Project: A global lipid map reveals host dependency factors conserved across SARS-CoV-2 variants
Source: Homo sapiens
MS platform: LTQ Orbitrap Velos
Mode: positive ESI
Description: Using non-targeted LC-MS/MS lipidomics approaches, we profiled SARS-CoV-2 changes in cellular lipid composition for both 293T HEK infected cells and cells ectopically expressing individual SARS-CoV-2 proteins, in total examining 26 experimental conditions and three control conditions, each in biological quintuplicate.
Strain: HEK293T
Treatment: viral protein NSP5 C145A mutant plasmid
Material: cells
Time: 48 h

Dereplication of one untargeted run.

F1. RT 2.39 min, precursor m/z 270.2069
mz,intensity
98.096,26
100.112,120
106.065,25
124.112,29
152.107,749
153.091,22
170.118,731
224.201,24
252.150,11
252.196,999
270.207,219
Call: Likely formula C15H27NO3 ([M+H]+, ion C15H28NO3+). Estimated probability 0.96.
Peaks:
  100.112: C6H14N+
  152.107: C9H14NO+
  170.118: C9H16NO2+
  252.196: C15H26NO2+ loss of H2O
  270.207: precursor

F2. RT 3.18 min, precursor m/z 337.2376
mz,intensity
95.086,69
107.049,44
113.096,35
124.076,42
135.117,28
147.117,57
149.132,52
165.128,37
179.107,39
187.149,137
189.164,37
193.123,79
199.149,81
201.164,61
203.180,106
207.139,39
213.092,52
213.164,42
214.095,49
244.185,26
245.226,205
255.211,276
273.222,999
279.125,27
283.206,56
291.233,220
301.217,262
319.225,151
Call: Likely formula C20H32O4 ([M+H]+, ion C20H33O4+). Estimated probability 0.93.
Peaks:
  95.086: C7H11+
  107.049: C7H7O+
  147.117: C11H15+
  149.132: C11H17+
  187.149: C14H19+
  193.123: C12H17O2+
  201.164: C15H21+
  203.180: C15H23+
  245.226: C18H29+ loss of C2H4O4
  255.211: C19H27+ loss of CH6O4
  273.222: C19H29O+ loss of CH2O2 + H2O
  283.206: C20H27O+ loss of 3 H2O
  291.233: C19H31O2+ loss of CH2O2
  301.217: C20H29O2+ loss of 2 H2O

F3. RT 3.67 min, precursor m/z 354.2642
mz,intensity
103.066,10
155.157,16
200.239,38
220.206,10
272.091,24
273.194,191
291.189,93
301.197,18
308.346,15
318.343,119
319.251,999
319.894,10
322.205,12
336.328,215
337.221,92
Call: Composition C20H36NO4+; not identified further. Estimated probability 0.94.
Structure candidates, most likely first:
  Prostaglandin A1, CCCCCC(O)C=CC1C=CC(=O)C1CCCCCCC(=O)O as [M+NH4]+: 13%
  CCCCCC(O)C=CC1CCC(=NO)C1CCCCCCC(=O)O as [M+H]+: 5%
  CC1C(O)CCC2CC(CCCCCCCC(O)CC(=O)[O-])CC=[N+]21 as [M+H]+: 3%
  other: 79%
Peaks:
  319.251: C20H33NO2+•

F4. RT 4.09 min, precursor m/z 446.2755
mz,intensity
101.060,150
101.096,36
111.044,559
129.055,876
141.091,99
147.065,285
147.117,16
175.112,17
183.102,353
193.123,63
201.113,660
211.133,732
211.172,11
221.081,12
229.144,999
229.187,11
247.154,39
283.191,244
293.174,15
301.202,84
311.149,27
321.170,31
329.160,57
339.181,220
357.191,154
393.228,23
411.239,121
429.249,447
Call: Likely formula C22H36O8 ([M+NH4]+, ion C22H40NO8+). Estimated probability 0.90.
Structure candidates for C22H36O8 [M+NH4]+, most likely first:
  O=C1CCCCC(=O)OCCCCOC(=O)CCCCC(=O)OCCCCCCO1 (in silico): 9%
  CC1(C)COC(=O)CCCCC(=O)OCC(C)(C)COC(=O)CCCCC(=O)OC1: 4%
  O=C1CCCCCCC(=O)OCCCCOC(=O)CCCCC(=O)OCCCCO1 (in silico): 3%
  other: 84%
Peaks:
  101.060: C5H9O2+
  111.044: C6H7O2+
  129.055: C6H9O3+
  141.091: C8H13O2+
  147.065: C6H11O4+
  183.102: C10H15O3+
  193.123: C12H17O2+
  201.113: C10H17O4+
  211.133: C12H19O3+
  229.144: C12H21O4+
  283.191: C16H27O4+
  301.202: C16H29O5+
  329.160: C16H25O7+
  357.191: C18H29O7+ loss of C4H11NO
  411.239: C22H35O7+ loss of H2O + NH3
  429.249: C22H37O8+ loss of NH3

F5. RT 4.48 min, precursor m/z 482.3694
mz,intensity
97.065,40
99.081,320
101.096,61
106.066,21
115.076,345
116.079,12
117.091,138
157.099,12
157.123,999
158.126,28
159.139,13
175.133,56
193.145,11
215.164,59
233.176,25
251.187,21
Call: Likely formula C24H48O8 ([M+NH4]+, ion C24H52NO8+). Estimated probability 0.85.
Structure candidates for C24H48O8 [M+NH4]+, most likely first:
  C=CCOCC(C)OCC(C)OCC(C)OCC(C)OCC(C)OCC(C)OCC(C)O (in silico): 18%
  C=CCOC(C)COC(C)COC(C)COC(C)COC(C)COC(C)COC(C)CO (in silico): 3%
  other: 79%
Peaks:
  99.081: C6H11O+
  101.096: C6H13O+
  115.076: C6H11O2+
  117.091: C6H13O2+
  157.123: C9H17O2+
  175.133: C9H19O3+
  215.164: C12H23O3+

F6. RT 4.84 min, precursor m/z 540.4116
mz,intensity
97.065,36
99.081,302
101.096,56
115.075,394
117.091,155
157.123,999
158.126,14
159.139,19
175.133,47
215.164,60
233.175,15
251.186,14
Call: Likely formula C27H54O9 ([M+NH4]+, ion C27H58NO9+). Class: Organooxygen compounds. Estimated probability 0.97.
Structure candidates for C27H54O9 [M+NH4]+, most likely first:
  C=CCOCC(C)OCC(C)OCC(C)OCC(C)OCC(C)OCC(C)OCC(C)OCC(C)O (in silico): 20%
  other: 80%
Peaks:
  99.081: C6H11O+
  101.096: C6H13O+
  115.075: C6H11O2+
  117.091: C6H13O2+
  157.123: C9H17O2+
  175.133: C9H19O3+
  215.164: C12H23O3+

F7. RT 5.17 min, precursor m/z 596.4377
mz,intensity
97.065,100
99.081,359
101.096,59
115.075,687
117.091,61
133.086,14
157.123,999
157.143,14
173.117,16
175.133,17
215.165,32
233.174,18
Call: Likely formula C30H58O10 ([M+NH4]+, ion C30H62NO10+). Class: Organooxygen compounds. Estimated probability 0.93.
Structure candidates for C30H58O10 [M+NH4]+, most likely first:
  C=CCOCC(C)OCC(C)OCC(C)OCC(C)OCC(C)OCC(C)OCC(C)OCC(C)OCC1CO1 (in silico): 18%
  other: 82%
Peaks:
  97.065: C6H9O+
  99.081: C6H11O+
  101.096: C6H13O+
  115.075: C6H11O2+
  117.091: C6H13O2+
  157.123: C9H17O2+

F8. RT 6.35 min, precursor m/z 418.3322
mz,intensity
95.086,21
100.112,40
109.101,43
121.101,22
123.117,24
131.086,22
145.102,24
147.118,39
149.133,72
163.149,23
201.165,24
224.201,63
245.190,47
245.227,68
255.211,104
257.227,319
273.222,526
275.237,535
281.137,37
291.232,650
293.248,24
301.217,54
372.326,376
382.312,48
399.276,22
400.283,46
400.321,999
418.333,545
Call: Composition C26H44NO3+; not identified further. Estimated probability 0.99.
Peaks:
  100.112: C6H14N+
  109.101: C8H13+
  149.133: C11H17+
  224.201: C14H26NO+
  245.190: C17H25O+
  245.227: C18H29+
  255.211: C19H27+
  257.227: C19H29+
  273.222: C19H29O+
  275.237: C19H31O+
  291.232: C19H31O2+
  301.217: C20H29O2+
  372.326: C25H42NO+ loss of CH2O2
  382.312: C26H40NO+ loss of 2 H2O
  400.321: C26H42NO2+ loss of H2O
  418.333: precursor

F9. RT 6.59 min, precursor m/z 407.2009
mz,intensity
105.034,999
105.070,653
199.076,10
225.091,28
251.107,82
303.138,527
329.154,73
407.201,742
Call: Likely formula C29H26O2 ([M+H]+, ion C29H27O2+). Class: Benzene and substituted derivatives. Estimated probability 0.98.
Peaks:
  105.034: C7H5O+
  105.070: C8H9+
  251.107: C17H15O2+
  303.138: C21H19O2+
  329.154: C23H21O2+ loss of C6H6
  407.201: precursor

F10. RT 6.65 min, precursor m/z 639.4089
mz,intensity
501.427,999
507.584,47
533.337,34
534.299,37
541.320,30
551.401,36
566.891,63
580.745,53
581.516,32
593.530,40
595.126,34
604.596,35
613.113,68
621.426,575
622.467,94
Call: Nonoxynol-9, CCCCCCCCCc1ccc(OCCOCCOCCOCCOCCOCCOCCOCCOCCO)cc1 or a close isomer (C33H60O10, [M+Na]+). Class: Phenol ethers. Another ion of the same compound would help confirm this. Estimated probability 0.92.

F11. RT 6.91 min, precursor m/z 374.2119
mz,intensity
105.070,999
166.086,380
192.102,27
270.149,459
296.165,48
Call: Composition C25H28NO2+; not identified further. Estimated probability 0.98.
Peaks:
  105.070: C8H9+
  166.086: C9H12NO2+
  270.149: C17H20NO2+
  296.165: C19H22NO2+ loss of C6H6

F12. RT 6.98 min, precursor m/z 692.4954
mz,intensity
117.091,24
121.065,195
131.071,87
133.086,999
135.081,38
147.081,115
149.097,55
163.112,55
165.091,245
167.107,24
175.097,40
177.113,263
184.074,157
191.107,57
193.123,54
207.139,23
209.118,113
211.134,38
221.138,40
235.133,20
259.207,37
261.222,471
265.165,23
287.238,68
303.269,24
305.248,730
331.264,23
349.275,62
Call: Likely formula C36H66O11 ([M+NH4]+, ion C36H70NO11+). Estimated probability 0.92.
Structure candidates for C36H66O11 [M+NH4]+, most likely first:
  CCCCCCCCCCc1ccc(OCCOCCOCCOCCOCCOCCOCCOCCOCCOCCO)cc1 (in silico): 19%
  CCCCCCCCCCc1ccccc1OCCOCCOCCOCCOCCOCCOCCOCCOCCOCCO: 4%
  other: 77%
Peaks:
  121.065: C8H9O+
  131.071: C6H11O3+
  133.086: C6H13O3+
  147.081: C10H11O+
  149.097: C10H13O+
  163.112: C11H15O+
  165.091: C10H13O2+
  177.113: C8H17O4+
  184.074: C9H12O4+•
  191.107: C12H15O2+
  193.123: C12H17O2+
  209.118: C12H17O3+
  221.138: C10H21O5+
  261.222: C18H29O+
  287.238: C20H31O+
  305.248: C20H33O2+
  349.275: C22H37O3+

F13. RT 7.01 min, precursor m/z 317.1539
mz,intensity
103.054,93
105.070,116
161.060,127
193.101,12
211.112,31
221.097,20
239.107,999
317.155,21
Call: Likely formula C22H20O2 ([M+H]+, ion C22H21O2+). Estimated probability 0.86.
Peaks:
  103.054: C8H7+
  105.070: C8H9+
  161.060: C10H9O2+
  239.107: C16H15O2+ loss of C6H6
  317.155: precursor

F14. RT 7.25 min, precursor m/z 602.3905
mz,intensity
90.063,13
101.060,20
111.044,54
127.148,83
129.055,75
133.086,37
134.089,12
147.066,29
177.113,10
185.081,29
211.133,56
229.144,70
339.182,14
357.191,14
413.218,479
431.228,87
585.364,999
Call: Level 4: C31H52O10 | [M+NH4]+.
Peaks:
  111.044: C6H7O2+
  127.148: C9H19+
  129.055: C6H9O3+
  211.133: C12H19O3+
  229.144: C12H21O4+
  413.218: C21H33O8+
  431.228: C21H35O9+
  585.364: C31H53O10+ loss of NH3

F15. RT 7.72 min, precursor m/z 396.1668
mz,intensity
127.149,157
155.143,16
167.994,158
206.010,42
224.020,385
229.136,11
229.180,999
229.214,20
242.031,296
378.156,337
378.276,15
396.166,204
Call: Likely formula C20H29NO3S2 ([M+H]+, ion C20H30NO3S2+). Class: Benzothiazoles. Estimated probability 0.99.
Structure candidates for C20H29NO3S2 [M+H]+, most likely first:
  CCCCCCCCCC(=O)OCC(O)CSc1nc2ccccc2s1 (in silico): 19%
  other: 81%
Peaks:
  127.149: C9H19+
  167.994: C7H6NS2+
  206.010: C10H8NS2+
  224.020: C10H10NOS2+
  229.180: C13H25O3+
  242.031: C10H12NO2S2+
  378.156: C20H28NO2S2+ loss of H2O
  396.166: precursor

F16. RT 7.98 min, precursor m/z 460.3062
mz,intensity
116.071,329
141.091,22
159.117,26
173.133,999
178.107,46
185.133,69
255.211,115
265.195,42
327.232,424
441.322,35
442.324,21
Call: Likely formula C27H41NO5 ([M+H]+, ion C27H42NO5+). Class: Prenol lipids. Estimated probability 0.91.
Peaks:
  116.071: C5H10NO2+
  173.133: C13H17+
  178.107: C7H16NO4+
  185.133: C14H17+
  255.211: C19H27+
  265.195: C20H25+
  327.232: C22H31O2+

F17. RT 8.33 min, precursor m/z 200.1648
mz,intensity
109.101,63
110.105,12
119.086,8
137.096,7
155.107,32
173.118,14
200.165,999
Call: Composition C11H22NO2+; not identified further. Estimated probability 0.96.
Peaks:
  109.101: C8H13+ loss of C3H9NO2
  119.086: C9H11+ loss of C2H11NO2
  137.096: C9H13O+ loss of C2H9NO
  155.107: C9H15O2+ loss of C2H7N
  200.165: precursor

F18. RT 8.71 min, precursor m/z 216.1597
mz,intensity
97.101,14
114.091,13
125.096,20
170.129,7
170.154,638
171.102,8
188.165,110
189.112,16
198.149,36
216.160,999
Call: Likely formula C11H21NO3 ([M+H]+, ion C11H22NO3+). Estimated probability 0.92.
Structure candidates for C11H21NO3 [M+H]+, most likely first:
  CN(C)C(=O)CCCCCCCC(=O)O (in silico): 19%
  other: 81%
Peaks:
  170.154: C10H20NO+ loss of CH2O2
  188.165: C10H22NO2+ loss of CO
  198.149: C11H20NO2+ loss of H2O
  216.160: precursor

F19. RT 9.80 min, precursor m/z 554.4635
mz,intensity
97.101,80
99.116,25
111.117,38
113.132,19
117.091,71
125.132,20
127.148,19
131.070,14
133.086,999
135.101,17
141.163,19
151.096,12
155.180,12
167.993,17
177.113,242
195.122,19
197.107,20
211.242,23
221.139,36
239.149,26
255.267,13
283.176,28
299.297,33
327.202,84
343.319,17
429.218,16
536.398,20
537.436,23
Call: Likely formula C29H60O8 ([M+NH4]+, ion C29H64NO8+). Class: Organooxygen compounds. Estimated probability 0.96.
Structure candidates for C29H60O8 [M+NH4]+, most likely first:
  CCCCCCCCCCCCCCCOCCOCCOCCOCCOCCOCCOCCO: 54%
  other: 46%
Peaks:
  97.101: C7H13+
  117.091: C6H13O2+
  327.202: C14H31O8+

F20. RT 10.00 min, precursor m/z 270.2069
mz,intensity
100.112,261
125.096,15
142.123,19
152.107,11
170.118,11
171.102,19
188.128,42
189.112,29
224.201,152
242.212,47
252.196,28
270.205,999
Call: Composition C15H28NO3+; not identified further. Estimated probability 0.98.
Peaks:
  100.112: C6H14N+
  125.096: C8H13O+
  142.123: C8H16NO+
  152.107: C9H14NO+
  170.118: C9H16NO2+
  171.102: C9H15O3+ loss of C6H13N
  188.128: C9H18NO3+ loss of C6H10
  224.201: C14H26NO+ loss of CH2O2
  242.212: C14H28NO2+ loss of CO
  252.196: C15H26NO2+ loss of H2O
  270.205: precursor

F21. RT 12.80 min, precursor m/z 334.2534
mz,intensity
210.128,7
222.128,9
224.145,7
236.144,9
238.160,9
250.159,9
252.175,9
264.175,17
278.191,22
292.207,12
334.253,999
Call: Composition C24H32N+; not identified further. Estimated probability 0.99.
Peaks:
  210.128: C15H16N+
  222.128: C16H16N+
  224.145: C16H18N+
  236.144: C17H18N+ loss of C7H14
  238.160: C17H20N+ loss of C7H12
  250.159: C18H20N+ loss of C6H12
  252.175: C18H22N+ loss of C6H10
  264.175: C19H22N+ loss of C5H10
  278.191: C20H24N+ loss of C4H8
  292.207: C21H26N+ loss of C3H6
  334.253: precursor

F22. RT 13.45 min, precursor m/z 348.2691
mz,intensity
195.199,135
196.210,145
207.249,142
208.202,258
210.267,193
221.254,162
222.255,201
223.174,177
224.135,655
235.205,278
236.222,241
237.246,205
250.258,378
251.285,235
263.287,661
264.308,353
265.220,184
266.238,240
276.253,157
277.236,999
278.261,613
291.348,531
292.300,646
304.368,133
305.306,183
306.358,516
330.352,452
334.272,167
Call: Unknown.
